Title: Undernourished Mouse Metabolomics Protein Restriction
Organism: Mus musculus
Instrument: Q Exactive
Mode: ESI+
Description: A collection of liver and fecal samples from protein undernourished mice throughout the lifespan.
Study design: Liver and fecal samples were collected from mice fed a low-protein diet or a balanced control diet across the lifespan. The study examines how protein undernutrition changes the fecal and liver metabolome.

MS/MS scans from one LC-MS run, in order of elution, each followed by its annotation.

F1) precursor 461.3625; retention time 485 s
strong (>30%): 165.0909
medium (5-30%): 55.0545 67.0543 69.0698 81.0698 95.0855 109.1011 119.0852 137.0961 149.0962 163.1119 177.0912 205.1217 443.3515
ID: The ion is C29H49O4+. Class: Prenol lipids.
Annotated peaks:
- m/z 55.0545 C4H7+
- m/z 67.0543 C5H7+
- m/z 69.0698 C5H9+
- m/z 81.0698 C6H9+
- m/z 95.0855 C7H11+
- m/z 109.1011 C8H13+
- m/z 119.0852 C9H11+
- m/z 137.0961 C9H13O+
- m/z 149.0962 C10H13O+
- m/z 163.1119 C11H15O+
- m/z 165.0909 C10H13O2+
- m/z 177.0912 C11H13O2+
- m/z 205.1217 C13H17O2+
- m/z 443.3515 C29H47O3+

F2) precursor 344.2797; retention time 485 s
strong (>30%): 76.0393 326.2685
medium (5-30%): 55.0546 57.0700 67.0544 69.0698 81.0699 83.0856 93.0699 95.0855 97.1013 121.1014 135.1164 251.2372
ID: The ion is C19H38NO4+. Class: Carboxylic acids and derivatives.
Annotated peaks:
- m/z 55.0546 C4H7+
- m/z 57.0700 C4H9+
- m/z 67.0544 C5H7+
- m/z 69.0698 C5H9+
- m/z 76.0393 C2H6NO2+
- m/z 81.0699 C6H9+
- m/z 83.0856 C6H11+
- m/z 93.0699 C7H9+
- m/z 95.0855 C7H11+
- m/z 97.1013 C7H13+
- m/z 121.1014 C9H13+
- m/z 135.1164 C10H15+
- m/z 251.2372 C17H31O+
- m/z 326.2685 C19H36NO3+

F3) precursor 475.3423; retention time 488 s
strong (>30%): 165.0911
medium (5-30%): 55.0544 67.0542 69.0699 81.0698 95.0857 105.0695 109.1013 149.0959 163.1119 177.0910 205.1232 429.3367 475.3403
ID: The ion is C29H47O5+. Class: Prenol lipids.
Annotated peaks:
- m/z 55.0544 C4H7+
- m/z 67.0542 C5H7+
- m/z 69.0699 C5H9+
- m/z 81.0698 C6H9+
- m/z 95.0857 C7H11+
- m/z 105.0695 C8H9+
- m/z 109.1013 C8H13+
- m/z 149.0959 C10H13O+
- m/z 163.1119 C11H15O+
- m/z 165.0911 C10H13O2+
- m/z 177.0910 C11H13O2+
- m/z 205.1232 C13H17O2+
- m/z 429.3367 C28H45O3+
- m/z 475.3403 C29H47O5+ (precursor)

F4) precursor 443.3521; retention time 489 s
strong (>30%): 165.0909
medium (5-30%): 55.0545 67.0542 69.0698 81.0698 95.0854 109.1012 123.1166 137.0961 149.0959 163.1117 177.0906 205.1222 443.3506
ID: The ion is C29H47O3+. Class: Prenol lipids.
Annotated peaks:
- m/z 55.0545 C4H7+
- m/z 67.0542 C5H7+
- m/z 69.0698 C5H9+
- m/z 81.0698 C6H9+
- m/z 95.0854 C7H11+
- m/z 109.1012 C8H13+
- m/z 123.1166 C9H15+
- m/z 137.0961 C9H13O+
- m/z 149.0959 C10H13O+
- m/z 163.1117 C11H15O+
- m/z 165.0909 C10H13O2+
- m/z 177.0906 C11H13O2+
- m/z 205.1222 C13H17O2+
- m/z 443.3506 C29H47O3+ (precursor)

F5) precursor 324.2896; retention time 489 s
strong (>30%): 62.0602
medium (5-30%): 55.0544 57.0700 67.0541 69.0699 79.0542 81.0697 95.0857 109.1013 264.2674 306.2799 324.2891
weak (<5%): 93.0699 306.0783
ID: [M+H]+ of NAE 18:2, C20H37NO2 (rule-based lipid annotation). The chain is known only by its carbons and double bonds.
Annotated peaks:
- m/z 55.0544 C4H7+
- m/z 57.0700 C4H9+
- m/z 62.0602 C2H8NO+
- m/z 67.0541 C5H7+
- m/z 69.0699 C5H9+
- m/z 79.0542 C6H7+
- m/z 81.0697 C6H9+
- m/z 93.0699 C7H9+
- m/z 95.0857 C7H11+
- m/z 109.1013 C8H13+
- m/z 306.2799 C20H36NO+
- m/z 324.2891 C20H38NO2+ (precursor)

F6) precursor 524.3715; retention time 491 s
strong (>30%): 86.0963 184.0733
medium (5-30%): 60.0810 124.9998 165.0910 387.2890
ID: Level 3: LPC 18:0 | C26H54NO7P | [M+H]+.
Annotated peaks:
- m/z 60.0810 C3H10N+
- m/z 86.0963 C5H12N+
- m/z 124.9998 C2H6O4P+
- m/z 165.0910 C10H13O2+
- m/z 184.0733 C5H15NO4P+
- m/z 387.2890 C25H39O3+

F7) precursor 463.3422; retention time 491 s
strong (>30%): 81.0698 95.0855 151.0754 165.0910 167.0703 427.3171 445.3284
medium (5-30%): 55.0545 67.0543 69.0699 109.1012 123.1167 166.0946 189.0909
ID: The ion is C28H47O5+. Class: Prenol lipids.
Annotated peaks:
- m/z 55.0545 C4H7+
- m/z 67.0543 C5H7+
- m/z 69.0699 C5H9+
- m/z 81.0698 C6H9+
- m/z 95.0855 C7H11+
- m/z 109.1012 C8H13+
- m/z 123.1167 C9H15+
- m/z 151.0754 C9H11O2+
- m/z 165.0910 C10H13O2+
- m/z 167.0703 C9H11O3+
- m/z 189.0909 C12H13O2+

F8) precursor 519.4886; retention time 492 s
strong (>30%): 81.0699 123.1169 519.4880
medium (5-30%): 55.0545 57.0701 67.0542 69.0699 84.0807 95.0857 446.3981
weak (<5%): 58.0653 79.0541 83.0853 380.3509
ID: Likely formula C33H62N2O2 ([M+H]+, ion C33H63N2O2+).
Structure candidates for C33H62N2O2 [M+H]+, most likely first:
- CCCCCCCCCCCCCCCCCCCCC1CC(=O)N(C2CC(C)(C)NC(C)(C)C2)C1=O (in silico) (19%)
- CCCCCCCCCCC1(CCCCCCCCCC)CC(=O)N(C2CC(C)(C)NC(C)(C)C2)C1=O (5%)
- none of these (76%)
Annotated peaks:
- m/z 55.0545 C4H7+
- m/z 57.0701 C4H9+
- m/z 58.0653 C3H8N+
- m/z 67.0542 C5H7+
- m/z 69.0699 C5H9+
- m/z 79.0541 C6H7+
- m/z 81.0699 C6H9+
- m/z 83.0853 C6H11+
- m/z 84.0807 C5H10N+
- m/z 95.0857 C7H11+
- m/z 123.1169 C9H15+
- m/z 446.3981 C29H52NO2+
- m/z 519.4880 C33H63N2O2+ (precursor)

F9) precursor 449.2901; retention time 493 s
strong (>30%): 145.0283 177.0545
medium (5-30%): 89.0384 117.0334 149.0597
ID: Likely formula C26H40O6 ([M+H]+, ion C26H41O6+). Class: Cinnamic acids and derivatives.
Structure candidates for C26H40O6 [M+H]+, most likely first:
- 16-feruloyloxypalmitic acid, COc1cc(C=CC(=O)OCCCCCCCCCCCCCCCC(=O)O)ccc1O (48%)
- COC(=O)CCCCCCCCCCCCCCOC(=O)C=Cc1ccc(O)c(OC)c1 (in silico) (3%)
- none of these (49%)
Annotated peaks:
- m/z 89.0384 C7H5+
- m/z 117.0334 C8H5O+
- m/z 145.0283 C9H5O2+
- m/z 149.0597 C9H9O2+
- m/z 177.0545 C10H9O3+

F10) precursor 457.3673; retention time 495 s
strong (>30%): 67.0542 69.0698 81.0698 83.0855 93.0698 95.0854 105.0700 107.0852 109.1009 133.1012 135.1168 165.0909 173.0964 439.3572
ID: Ion formula probably C30H49O3+.
Annotated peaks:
- m/z 67.0542 C5H7+
- m/z 69.0698 C5H9+
- m/z 81.0698 C6H9+
- m/z 83.0855 C6H11+
- m/z 93.0698 C7H9+
- m/z 95.0854 C7H11+
- m/z 105.0700 C8H9+
- m/z 107.0852 C8H11+
- m/z 109.1009 C8H13+
- m/z 133.1012 C10H13+
- m/z 135.1168 C10H15+
- m/z 165.0909 C10H13O2+
- m/z 173.0964 C12H13O+
- m/z 439.3572 C30H47O2+

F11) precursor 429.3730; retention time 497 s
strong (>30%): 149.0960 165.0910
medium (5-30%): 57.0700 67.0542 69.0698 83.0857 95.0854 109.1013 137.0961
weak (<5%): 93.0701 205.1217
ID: The ion is C29H49O2+. Class: Prenol lipids.
Annotated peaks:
- m/z 57.0700 C4H9+
- m/z 67.0542 C5H7+
- m/z 69.0698 C5H9+
- m/z 83.0857 C6H11+
- m/z 93.0701 C7H9+
- m/z 95.0854 C7H11+
- m/z 109.1013 C8H13+
- m/z 137.0961 C9H13O+
- m/z 149.0960 C10H13O+
- m/z 165.0910 C10H13O2+
- m/z 205.1217 C13H17O2+

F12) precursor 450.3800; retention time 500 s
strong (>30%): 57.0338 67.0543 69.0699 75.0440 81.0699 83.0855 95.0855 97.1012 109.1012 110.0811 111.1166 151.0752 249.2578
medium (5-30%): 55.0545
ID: Likely formula C24H48O6 ([M+NH4]+, ion C24H52NO6+). Class: Fatty Acyls.
Annotated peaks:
- m/z 55.0545 C4H7+
- m/z 57.0338 C3H5O+
- m/z 67.0543 C5H7+
- m/z 69.0699 C5H9+
- m/z 75.0440 C3H7O2+
- m/z 81.0699 C6H9+
- m/z 83.0855 C6H11+
- m/z 95.0855 C7H11+
- m/z 97.1012 C7H13+
- m/z 109.1012 C8H13+
- m/z 111.1166 C8H15+
- m/z 151.0752 C9H11O2+

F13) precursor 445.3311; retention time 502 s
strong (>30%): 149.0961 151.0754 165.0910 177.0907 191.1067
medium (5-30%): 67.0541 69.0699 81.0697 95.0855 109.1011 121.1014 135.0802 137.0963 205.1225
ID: The ion is C28H45O4+. Class: Prenol lipids.
Annotated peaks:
- m/z 67.0541 C5H7+
- m/z 69.0699 C5H9+
- m/z 81.0697 C6H9+
- m/z 95.0855 C7H11+
- m/z 109.1011 C8H13+
- m/z 121.1014 C9H13+
- m/z 135.0802 C9H11O+
- m/z 137.0963 C9H13O+
- m/z 149.0961 C10H13O+
- m/z 151.0754 C9H11O2+
- m/z 165.0910 C10H13O2+
- m/z 177.0907 C11H13O2+
- m/z 191.1067 C12H15O2+
- m/z 205.1225 C13H17O2+

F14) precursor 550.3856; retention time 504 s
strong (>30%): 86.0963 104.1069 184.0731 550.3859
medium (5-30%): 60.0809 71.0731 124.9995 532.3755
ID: Level 3: LPC 20:1 | C28H56NO7P | [M+H]+.
Annotated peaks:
- m/z 60.0809 C3H10N+
- m/z 86.0963 C5H12N+
- m/z 104.1069 C5H14NO+
- m/z 124.9995 C2H6O4P+
- m/z 184.0731 C5H15NO4P+
- m/z 532.3755 C28H55NO6P+
- m/z 550.3859 C28H57NO7P+ (precursor)

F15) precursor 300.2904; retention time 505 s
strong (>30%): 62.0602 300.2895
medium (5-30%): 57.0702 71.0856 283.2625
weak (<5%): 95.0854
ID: [M+H]+, C18H37NO2, CCCCCCCCCCCCCCCC(=O)NCCO, Palmitoylethanolamide [level 2] Shorthand NAE 16:0. Branching and double-bond position are not determined by this spectrum. (Organic acids and derivatives > Carboximidic acids and derivatives).
Annotated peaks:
- m/z 57.0702 C4H9+
- m/z 62.0602 C2H8NO+
- m/z 71.0856 C5H11+
- m/z 95.0854 C7H11+
- m/z 283.2625 C18H35O2+
- m/z 300.2895 C18H38NO2+ (precursor)

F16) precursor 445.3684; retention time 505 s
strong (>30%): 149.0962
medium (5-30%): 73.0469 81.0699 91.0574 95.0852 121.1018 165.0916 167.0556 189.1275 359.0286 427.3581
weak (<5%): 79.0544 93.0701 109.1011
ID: The ion is C29H49O3+. Class: Prenol lipids.
Structure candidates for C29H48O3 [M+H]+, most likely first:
- Cc1cc(C)c2c(c1C)OC(C)(CCCC(C)CCCC(C)CCCC(C)C(=O)O)CC2 (in silico) (12%)
- none of these (88%)
Annotated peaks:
- m/z 79.0544 C6H7+
- m/z 81.0699 C6H9+
- m/z 93.0701 C7H9+
- m/z 95.0852 C7H11+
- m/z 109.1011 C8H13+
- m/z 121.1018 C9H13+
- m/z 149.0962 C10H13O+
- m/z 165.0916 C10H13O2+
- m/z 189.1275 C13H17O+
- m/z 427.3581 C29H47O2+

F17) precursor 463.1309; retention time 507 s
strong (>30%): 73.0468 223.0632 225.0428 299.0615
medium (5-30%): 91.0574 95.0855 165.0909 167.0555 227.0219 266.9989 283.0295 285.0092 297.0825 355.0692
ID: The ion is C23H22F3N2O3S+.
Annotated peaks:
- m/z 91.0574 C4H11S+
- m/z 95.0855 C7H11+
- m/z 165.0909 C10H13O2+
- m/z 283.0295 C15H9NO3S+•
- m/z 297.0825 C20H10FN2+
- m/z 299.0615 C16H13NO3S+•
- m/z 355.0692 C19H10F3N2O2+

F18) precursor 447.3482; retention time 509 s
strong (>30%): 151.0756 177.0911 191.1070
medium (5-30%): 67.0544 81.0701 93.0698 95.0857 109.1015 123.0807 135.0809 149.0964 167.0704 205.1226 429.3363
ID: The ion is C28H47O4+. Class: Prenol lipids.
Annotated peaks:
- m/z 67.0544 C5H7+
- m/z 81.0701 C6H9+
- m/z 93.0698 C7H9+
- m/z 95.0857 C7H11+
- m/z 109.1015 C8H13+
- m/z 123.0807 C8H11O+
- m/z 135.0809 C9H11O+
- m/z 149.0964 C10H13O+
- m/z 151.0756 C9H11O2+
- m/z 167.0704 C9H11O3+
- m/z 177.0911 C11H13O2+
- m/z 191.1070 C12H15O2+
- m/z 205.1226 C13H17O2+
- m/z 429.3363 C28H45O3+

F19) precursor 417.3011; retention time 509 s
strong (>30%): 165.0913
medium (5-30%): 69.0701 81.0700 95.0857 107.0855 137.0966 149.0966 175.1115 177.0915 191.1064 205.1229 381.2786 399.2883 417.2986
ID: The ion is C26H41O4+. Class: Prenol lipids.
Annotated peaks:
- m/z 69.0701 C5H9+
- m/z 81.0700 C6H9+
- m/z 95.0857 C7H11+
- m/z 107.0855 C8H11+
- m/z 137.0966 C9H13O+
- m/z 149.0966 C10H13O+
- m/z 165.0913 C10H13O2+
- m/z 175.1115 C12H15O+
- m/z 177.0915 C11H13O2+
- m/z 191.1064 C12H15O2+
- m/z 205.1229 C13H17O2+
- m/z 381.2786 C26H37O2+
- m/z 399.2883 C26H39O3+
- m/z 417.2986 C26H41O4+ (precursor)

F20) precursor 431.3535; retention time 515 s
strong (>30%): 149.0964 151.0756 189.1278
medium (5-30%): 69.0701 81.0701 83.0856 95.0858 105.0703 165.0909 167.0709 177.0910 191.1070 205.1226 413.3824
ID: The ion is C28H47O3+.
Annotated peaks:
- m/z 69.0701 C5H9+
- m/z 81.0701 C6H9+
- m/z 83.0856 C6H11+
- m/z 95.0858 C7H11+
- m/z 105.0703 C8H9+
- m/z 149.0964 C10H13O+
- m/z 151.0756 C9H11O2+
- m/z 165.0909 C10H13O2+
- m/z 167.0709 C9H11O3+
- m/z 177.0910 C11H13O2+
- m/z 189.1278 C13H17O+
- m/z 191.1070 C12H15O2+
- m/z 205.1226 C13H17O2+
